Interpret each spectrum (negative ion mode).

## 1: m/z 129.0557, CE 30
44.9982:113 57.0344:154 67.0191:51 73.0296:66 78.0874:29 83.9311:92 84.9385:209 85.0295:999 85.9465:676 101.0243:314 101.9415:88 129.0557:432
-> The ion is C6H9O3-. (p = 1.00). Observed at 7.6 min.
Fragment ions: m/z 129.0557 C6H9O3- (precursor) | m/z 101.0243 C4H5O3- loss of C2H4 | m/z 85.0295 C4H5O2- loss of C2H4O | m/z 73.0296 C3H5O2- loss of C3H4O | m/z 67.0191 C4H3O- loss of C2H6O2 | m/z 57.0344 C3H5O- loss of C3H4O2 | m/z 44.9982 CHO2- loss of C5H8O

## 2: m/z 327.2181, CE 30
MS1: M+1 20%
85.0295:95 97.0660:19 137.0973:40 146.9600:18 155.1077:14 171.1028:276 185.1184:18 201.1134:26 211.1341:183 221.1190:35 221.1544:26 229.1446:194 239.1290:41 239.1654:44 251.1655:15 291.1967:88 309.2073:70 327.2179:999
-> [M-H]- of C18H32O5. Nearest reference: FA 18:2;O3; the fit is partial. Only the carbons, unsaturation and extra oxygens of the chain are known. Observed at 4.3 min.
Fragment ions: m/z 327.2179 C18H31O5- (precursor) | m/z 309.2073 C18H29O4- loss of H2O | m/z 291.1967 C18H27O3- loss of 2 H2O | m/z 239.1290 C13H19O4- loss of C5H12O | m/z 229.1446 C12H21O4- loss of C6H10O | m/z 211.1341 C12H19O3- | m/z 185.1184 C10H17O3- | m/z 171.1028 C9H15O3- | m/z 155.1077 C9H15O2- | m/z 97.0660 C6H9O- | m/z 85.0295 C4H5O2-

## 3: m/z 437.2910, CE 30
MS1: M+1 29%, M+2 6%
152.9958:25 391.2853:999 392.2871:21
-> The ion is C25H41O6-. Class: Steroids and steroid derivatives. (p = 1.00). Observed at 5.0 min.
Fragment ions: m/z 391.2853 C24H39O4- loss of CH2O2

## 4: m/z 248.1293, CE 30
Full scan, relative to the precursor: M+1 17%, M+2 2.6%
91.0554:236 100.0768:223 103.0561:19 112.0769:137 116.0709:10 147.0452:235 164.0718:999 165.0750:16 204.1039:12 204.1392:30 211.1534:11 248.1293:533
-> C14H19NO3, seen as [M-H]-. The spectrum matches 2-pentanamido-3-phenylpropanoic acid, CCCCC(=O)NC(Cc1ccccc1)C(=O)O (MSI level 2). Stereochemistry is not determined. Observed at 4.5 min.
Fragment ions: m/z 248.1293 C14H18NO3- (precursor) | m/z 164.0718 C9H10NO2- (*NC(Cc1ccccc1)C(=O)O) | m/z 147.0452 C9H7O2- (*C(Cc1ccccc1)C(=O)O) | m/z 112.0769 C6H10NO- | m/z 103.0561 C8H7- | m/z 100.0768 C5H10NO- (*NC(=O)CCCC) | m/z 91.0554 C7H7- (*Cc1ccccc1)

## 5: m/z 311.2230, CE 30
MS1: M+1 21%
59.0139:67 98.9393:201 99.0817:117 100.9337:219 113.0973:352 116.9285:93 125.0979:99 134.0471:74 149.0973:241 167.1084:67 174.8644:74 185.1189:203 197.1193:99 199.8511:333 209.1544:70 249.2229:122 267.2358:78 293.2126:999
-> Ion C18H31O4-, likely [M-H]- of C18H32O4; structure open. (p = 0.98). Observed at 5.7 min.
Fragment ions: m/z 293.2126 C18H29O3- loss of H2O | m/z 249.2229 C17H29O- loss of CH2O3 | m/z 209.1544 C13H21O2- | m/z 197.1193 C11H17O3- | m/z 185.1189 C10H17O3- | m/z 167.1084 C10H15O2- | m/z 149.0973 C10H13O- | m/z 125.0979 C8H13O- | m/z 113.0973 C7H13O- | m/z 99.0817 C6H11O- | m/z 59.0139 C2H3O2-

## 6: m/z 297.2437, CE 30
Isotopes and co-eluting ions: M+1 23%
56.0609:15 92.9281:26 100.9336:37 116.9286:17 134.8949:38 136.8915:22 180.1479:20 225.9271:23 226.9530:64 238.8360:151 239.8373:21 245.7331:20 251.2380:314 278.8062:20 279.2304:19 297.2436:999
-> The ion is C18H33O3-. Class: Fatty Acyls. (p = 0.96). Observed at 6.7 min.
Fragment ions: m/z 297.2436 C18H33O3- (precursor) | m/z 251.2380 C17H31O- loss of CH2O2

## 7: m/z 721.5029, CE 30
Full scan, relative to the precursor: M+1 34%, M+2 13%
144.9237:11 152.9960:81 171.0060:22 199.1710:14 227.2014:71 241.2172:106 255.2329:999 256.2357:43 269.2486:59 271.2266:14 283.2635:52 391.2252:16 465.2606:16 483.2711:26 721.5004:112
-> Level 3: PG 16:0_16:0 | C38H75O10P | [M-H]-. Branching and the place of the chain on the backbone are not determined. Observed at 5.9 min.
Fragment ions: m/z 721.5004 C38H74O10P- (precursor) | m/z 283.2635 C18H35O2- | m/z 269.2486 C17H33O2- | m/z 255.2329 C16H31O2- | m/z 241.2172 C15H29O2- | m/z 227.2014 C14H27O2- | m/z 152.9960 C3H6O5P-

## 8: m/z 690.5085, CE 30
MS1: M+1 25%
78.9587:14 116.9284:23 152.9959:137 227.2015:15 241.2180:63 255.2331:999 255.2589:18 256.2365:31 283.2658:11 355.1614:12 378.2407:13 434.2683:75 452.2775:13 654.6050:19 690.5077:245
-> The ion is C37H73NO8P-. (p = 1.00). Observed at 5.8 min.
Fragment ions: m/z 690.5077 C37H73NO8P- (precursor) | m/z 434.2683 C21H41NO6P- | m/z 255.2331 C16H31O2- | m/z 241.2180 C15H29O2- | m/z 152.9959 C3H6O5P-

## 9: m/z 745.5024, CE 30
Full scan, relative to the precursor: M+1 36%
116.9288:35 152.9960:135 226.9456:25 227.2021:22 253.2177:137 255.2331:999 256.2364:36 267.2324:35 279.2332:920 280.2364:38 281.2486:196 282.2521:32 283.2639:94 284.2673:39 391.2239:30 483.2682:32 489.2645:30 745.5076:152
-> Level 3: PG 16:0_18:2 | C40H75O10P | [M-H]-. Chain lengths come from the fragments; sn-positions and double-bond positions are open. Observed at 5.9 min.
Fragment ions: m/z 745.5076 C40H74O10P- (precursor) | m/z 283.2639 C18H35O2- | m/z 281.2486 C18H33O2- | m/z 279.2332 C18H31O2- | m/z 255.2331 C16H31O2- | m/z 253.2177 C16H29O2- | m/z 152.9960 C3H6O5P-

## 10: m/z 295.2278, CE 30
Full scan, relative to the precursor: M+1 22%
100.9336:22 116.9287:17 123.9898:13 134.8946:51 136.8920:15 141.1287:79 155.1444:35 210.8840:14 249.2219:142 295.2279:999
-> The ion is C18H31O3-. (p = 1.00). Observed at 6.3 min.
Fragment ions: m/z 295.2279 C18H31O3- (precursor) | m/z 249.2219 C17H29O- loss of CH2O2 | m/z 155.1444 C10H19O- | m/z 141.1287 C9H17O-

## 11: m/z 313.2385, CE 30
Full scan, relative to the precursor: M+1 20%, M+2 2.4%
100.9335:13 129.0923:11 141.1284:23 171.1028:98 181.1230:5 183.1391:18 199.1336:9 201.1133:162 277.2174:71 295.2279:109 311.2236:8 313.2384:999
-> The ion is C18H33O4-. (p = 1.00). Observed at 5.3 min.
Fragment ions: m/z 313.2384 C18H33O4- (precursor) | m/z 295.2279 C18H31O3- loss of H2O | m/z 277.2174 C18H29O2- loss of 2 H2O | m/z 201.1133 C10H17O4- | m/z 199.1336 C11H19O3- | m/z 183.1391 C11H19O2- | m/z 171.1028 C9H15O3- | m/z 141.1284 C9H17O- | m/z 129.0923 C7H13O2-

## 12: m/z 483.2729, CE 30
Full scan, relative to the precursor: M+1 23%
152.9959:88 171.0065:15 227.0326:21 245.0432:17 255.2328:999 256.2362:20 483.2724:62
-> Fragments are those of a lysophosphatidylglycerol. Mass fits LPG 16:0, C22H45O9P, as [M-H]-. Branching and the place of the chain on the backbone are not determined. Observed at 5.4 min.
Fragment ions: m/z 483.2724 C22H44O9P- (precursor) | m/z 255.2328 C16H31O2- | m/z 152.9959 C3H6O5P-

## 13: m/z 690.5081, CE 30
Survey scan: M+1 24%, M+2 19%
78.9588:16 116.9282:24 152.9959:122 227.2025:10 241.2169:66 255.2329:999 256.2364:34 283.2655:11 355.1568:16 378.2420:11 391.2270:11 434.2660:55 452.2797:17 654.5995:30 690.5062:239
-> The ion is C37H73NO8P-. (p = 1.00). Observed at 6.3 min.
Fragment ions: m/z 690.5062 C37H73NO8P- (precursor) | m/z 255.2329 C16H31O2- | m/z 241.2169 C15H29O2- | m/z 152.9959 C3H6O5P-

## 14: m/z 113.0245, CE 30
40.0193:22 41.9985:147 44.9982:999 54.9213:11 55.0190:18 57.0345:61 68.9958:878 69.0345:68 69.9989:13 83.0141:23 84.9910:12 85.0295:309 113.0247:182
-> The ion is C5H5O3-. Possibly formed in the source. (p = 0.97). Observed at 4.8 min.
Fragment ions: m/z 113.0247 C5H5O3- (precursor) | m/z 85.0295 C4H5O2- loss of CO | m/z 69.0345 C4H5O- loss of CO2 | m/z 57.0345 C3H5O- loss of C2O2 | m/z 44.9982 CHO2- loss of C4H4O

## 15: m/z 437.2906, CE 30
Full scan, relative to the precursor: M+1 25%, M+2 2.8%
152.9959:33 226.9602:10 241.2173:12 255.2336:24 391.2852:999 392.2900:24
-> The ion is C25H41O6-. Class: Steroids and steroid derivatives. (p = 1.00). Observed at 5.4 min.
Fragment ions: m/z 391.2852 C24H39O4- loss of CH2O2

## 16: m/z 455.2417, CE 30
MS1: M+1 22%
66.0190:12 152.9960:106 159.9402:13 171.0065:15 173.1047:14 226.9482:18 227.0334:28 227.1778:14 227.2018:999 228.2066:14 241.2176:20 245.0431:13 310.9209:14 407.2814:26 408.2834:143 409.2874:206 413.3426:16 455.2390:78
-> [M-H]- of LPG 14:0, C20H41O9P (rule-based lipid annotation). Observed at 4.8 min.
Fragment ions: m/z 455.2390 C20H40O9P- (precursor) | m/z 227.2018 C14H27O2- | m/z 152.9960 C3H6O5P-

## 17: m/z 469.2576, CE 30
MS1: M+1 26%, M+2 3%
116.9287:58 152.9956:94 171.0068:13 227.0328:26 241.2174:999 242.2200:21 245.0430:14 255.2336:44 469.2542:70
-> Lipid: LPG 15:0 (C21H43O9P, [M-H]-). Observed at 5.0 min.
Fragment ions: m/z 469.2542 C21H42O9P- (precursor) | m/z 241.2174 C15H29O2- | m/z 152.9956 C3H6O5P-

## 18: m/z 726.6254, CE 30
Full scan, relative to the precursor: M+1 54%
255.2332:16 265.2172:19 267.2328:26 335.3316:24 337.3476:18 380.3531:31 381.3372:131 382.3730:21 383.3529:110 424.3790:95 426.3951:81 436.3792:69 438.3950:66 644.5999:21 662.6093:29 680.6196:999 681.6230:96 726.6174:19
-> The ion is C43H84NO7-. Class: Sphingolipids. (p = 1.00). Observed at 6.3 min.
Fragment ions: m/z 726.6174 C43H84NO7- (precursor) | m/z 680.6196 C42H82NO5- loss of CH2O2 | m/z 438.3950 C27H52NO3- | m/z 436.3792 C27H50NO3- | m/z 426.3951 C26H52NO3- | m/z 424.3790 C26H50NO3- | m/z 383.3529 C24H47O3- | m/z 381.3372 C24H45O3-

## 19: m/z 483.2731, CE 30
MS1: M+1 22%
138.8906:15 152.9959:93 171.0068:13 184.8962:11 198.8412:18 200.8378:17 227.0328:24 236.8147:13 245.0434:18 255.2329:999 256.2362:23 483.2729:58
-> [M-H]- of LPG 16:0, C22H45O9P (rule-based lipid annotation). The spectrum gives chain length, not branching or attachment site. Observed at 7.3 min.
Fragment ions: m/z 483.2729 C22H44O9P- (precursor) | m/z 255.2329 C16H31O2- | m/z 152.9959 C3H6O5P-

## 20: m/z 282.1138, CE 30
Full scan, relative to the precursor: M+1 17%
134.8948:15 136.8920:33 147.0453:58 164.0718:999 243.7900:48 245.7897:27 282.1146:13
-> [M-H]- of C17H17NO3: O=C(Cc1ccccc1)NC(Cc1ccccc1)C(=O)O. (p = 0.93). Observed at 4.6 min.
Structure candidates for C17H17NO3 [M-H]-, most likely first: 0.93 O=C(Cc1ccccc1)NC(Cc1ccccc1)C(=O)O | 0.07 something else
Fragment ions: m/z 282.1146 C17H16NO3- (precursor) | m/z 164.0718 C9H10NO2- (*NC(Cc1ccccc1)C(=O)O) | m/z 147.0453 C9H7O2- (*C(Cc1ccccc1)C(=O)O)

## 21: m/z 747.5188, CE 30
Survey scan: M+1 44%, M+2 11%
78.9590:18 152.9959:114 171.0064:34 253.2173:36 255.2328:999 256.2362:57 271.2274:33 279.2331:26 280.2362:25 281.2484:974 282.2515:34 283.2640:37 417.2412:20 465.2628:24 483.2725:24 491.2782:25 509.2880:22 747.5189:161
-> Head-group and chain ions give phosphatidylglycerol (or its isomer BMP): PG 16:0_18:1, C40H77O10P, [M-H]-. Double-bond positions are not determined. Observed at 5.6 min.
Fragment ions: m/z 747.5189 C40H76O10P- (precursor) | m/z 281.2484 C18H33O2- | m/z 255.2328 C16H31O2- | m/z 152.9959 C3H6O5P-

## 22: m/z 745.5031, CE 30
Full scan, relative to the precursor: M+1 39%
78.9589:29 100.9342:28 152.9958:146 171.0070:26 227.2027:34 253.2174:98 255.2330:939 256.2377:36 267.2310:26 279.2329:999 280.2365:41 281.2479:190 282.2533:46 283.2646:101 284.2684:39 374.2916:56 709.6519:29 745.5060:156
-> Head-group and chain ions give phosphatidylglycerol (or its isomer BMP): PG 16:0_18:2, C40H75O10P, [M-H]-. Double-bond positions are not determined. Observed at 6.3 min.
Fragment ions: m/z 745.5060 C40H74O10P- (precursor) | m/z 283.2646 C18H35O2- | m/z 281.2479 C18H33O2- | m/z 279.2329 C18H31O2- | m/z 255.2330 C16H31O2- | m/z 253.2174 C16H29O2- | m/z 152.9958 C3H6O5P-

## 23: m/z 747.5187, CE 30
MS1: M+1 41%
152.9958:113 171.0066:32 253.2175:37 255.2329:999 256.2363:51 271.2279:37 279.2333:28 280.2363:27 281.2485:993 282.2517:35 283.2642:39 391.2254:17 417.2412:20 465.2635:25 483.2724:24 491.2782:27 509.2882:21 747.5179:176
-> [M-H]- of PG 16:0_18:1, C40H77O10P (rule-based lipid annotation). Chain lengths come from the fragments; sn-positions and double-bond positions are open. Observed at 5.9 min.
Fragment ions: m/z 747.5179 C40H76O10P- (precursor) | m/z 281.2485 C18H33O2- | m/z 255.2329 C16H31O2- | m/z 152.9958 C3H6O5P-

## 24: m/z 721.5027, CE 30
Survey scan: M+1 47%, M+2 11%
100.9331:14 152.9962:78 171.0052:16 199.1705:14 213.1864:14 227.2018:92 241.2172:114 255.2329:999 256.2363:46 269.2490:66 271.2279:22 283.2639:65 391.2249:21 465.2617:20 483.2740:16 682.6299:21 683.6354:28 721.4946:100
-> Lipid: PG 16:0_16:0 (C38H75O10P, [M-H]-). Observed at 7.2 min.
Fragment ions: m/z 721.4946 C38H74O10P- (precursor) | m/z 283.2639 C18H35O2- | m/z 269.2490 C17H33O2- | m/z 255.2329 C16H31O2- | m/z 241.2172 C15H29O2- | m/z 227.2018 C14H27O2- | m/z 152.9962 C3H6O5P-

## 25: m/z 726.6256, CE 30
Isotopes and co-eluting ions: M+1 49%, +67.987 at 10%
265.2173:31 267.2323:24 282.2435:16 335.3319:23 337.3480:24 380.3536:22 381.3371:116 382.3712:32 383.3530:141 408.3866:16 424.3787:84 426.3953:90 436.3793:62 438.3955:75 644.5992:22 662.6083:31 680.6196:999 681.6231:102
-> The ion is C43H84NO7-. Class: Sphingolipids. (p = 1.00). Observed at 6.9 min.
Fragment ions: m/z 680.6196 C42H82NO5- loss of CH2O2 | m/z 438.3955 C27H52NO3- | m/z 436.3793 C27H50NO3- | m/z 426.3953 C26H52NO3- | m/z 424.3787 C26H50NO3- | m/z 383.3530 C24H47O3- | m/z 381.3371 C24H45O3-

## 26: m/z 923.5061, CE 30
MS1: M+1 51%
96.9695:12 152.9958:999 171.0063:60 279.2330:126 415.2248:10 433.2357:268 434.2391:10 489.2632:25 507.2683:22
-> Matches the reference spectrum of *OCC(O)COP(=O)(O)OCC(O)COP(=O)(O)OCC(O)CO* with * = 2 chains, 36:4 in total: C45H82O15P2, ion [M-H]-. Observed at 7.4 min.
Fragment ions: m/z 489.2632 C24H42O8P- | m/z 433.2357 C21H38O7P- | m/z 279.2330 C18H31O2- | m/z 171.0063 C3H8O6P- | m/z 152.9958 C3H6O5P-

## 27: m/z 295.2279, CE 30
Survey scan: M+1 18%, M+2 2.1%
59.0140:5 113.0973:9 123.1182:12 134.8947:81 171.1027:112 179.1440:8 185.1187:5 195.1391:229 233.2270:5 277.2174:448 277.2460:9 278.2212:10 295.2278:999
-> The ion is C18H31O3-. (p = 1.00). Observed at 5.7 min.
Fragment ions: m/z 295.2278 C18H31O3- (precursor) | m/z 277.2174 C18H29O2- loss of H2O | m/z 195.1391 C12H19O2- | m/z 171.1027 C9H15O3-

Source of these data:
Organism or sample type: Lacticaseibacillus casei
Instrument: Thermo Orbitrap Exploris 120
Study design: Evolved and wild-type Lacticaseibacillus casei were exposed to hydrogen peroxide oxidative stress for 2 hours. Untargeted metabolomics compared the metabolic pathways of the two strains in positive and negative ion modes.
Medium: MRS
Dose: 1.5 mM
Time: 2 hours
Method: negative ion mode, reversed phase
Genotype: wild type
Material: bacterial cells
Treatment: hydrogen peroxide oxidative stress
Title: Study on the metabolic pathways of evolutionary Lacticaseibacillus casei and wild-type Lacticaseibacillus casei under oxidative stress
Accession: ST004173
